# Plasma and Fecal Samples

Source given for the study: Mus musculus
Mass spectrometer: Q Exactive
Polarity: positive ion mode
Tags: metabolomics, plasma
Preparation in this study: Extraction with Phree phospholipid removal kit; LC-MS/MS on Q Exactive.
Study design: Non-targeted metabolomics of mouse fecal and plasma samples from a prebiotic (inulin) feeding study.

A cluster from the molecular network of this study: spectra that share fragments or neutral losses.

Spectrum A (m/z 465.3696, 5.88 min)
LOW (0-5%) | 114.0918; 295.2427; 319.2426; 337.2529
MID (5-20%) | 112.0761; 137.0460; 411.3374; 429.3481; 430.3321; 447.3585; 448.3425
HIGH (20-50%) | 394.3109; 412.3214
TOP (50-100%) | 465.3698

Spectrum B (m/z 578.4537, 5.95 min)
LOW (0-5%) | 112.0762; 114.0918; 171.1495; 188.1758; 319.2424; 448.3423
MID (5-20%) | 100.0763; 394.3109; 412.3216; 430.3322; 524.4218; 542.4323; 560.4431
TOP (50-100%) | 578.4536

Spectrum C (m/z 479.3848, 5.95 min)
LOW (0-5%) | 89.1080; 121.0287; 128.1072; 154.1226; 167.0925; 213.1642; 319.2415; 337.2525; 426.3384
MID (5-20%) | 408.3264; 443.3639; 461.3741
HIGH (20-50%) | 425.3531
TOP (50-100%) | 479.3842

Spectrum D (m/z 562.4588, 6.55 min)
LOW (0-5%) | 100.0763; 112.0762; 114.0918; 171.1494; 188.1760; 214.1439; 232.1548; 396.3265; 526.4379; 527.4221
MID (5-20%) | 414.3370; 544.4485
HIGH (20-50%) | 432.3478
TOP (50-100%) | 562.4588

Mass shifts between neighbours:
B - A: 113.0842 (+C6H11NO)
B - D: 15.9949 (+O)
C - A: 14.0152 (+CH2)

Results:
B: Level 3: C33H59N3O5 | [M+H]+ | N-acetyl-spermidine-CA or isomer | CC(=O)NCCCCNCCCNC(=O)CCC(C)C1CCC2C3C(O)CC4CC(O)CCC4(C)C3CC(O)C12C
A: [M+H]+ of C27H48N2O4. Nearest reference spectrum 1,3-diaminopropane-CA, CC(CCC(=O)NCCCN)C1CCC2C3C(O)CC4CC(O)CCC4(C)C3CC(O)C12C; the fit is partial, so an isomer is as likely.
D: [M+H]+ of C33H59N3O4: N-acetyl-spermidine-CDCA, CC(=O)NCCCCNCCCNC(=O)CCC(C)C1CCC2C3C(O)CC4CC(O)CCC4(C)C3CCC12C, or an isomer much like it. Likely class: Steroids and steroid derivatives. Confidence 0.94.
C: Tentative: Putrescine-CA (C28H50N2O4, [M+H]+), CC(CCC(=O)NCCCCN)C1CCC2C3C(O)CC4CC(O)CCC4(C)C3CC(O)C12C, or a close isomer.
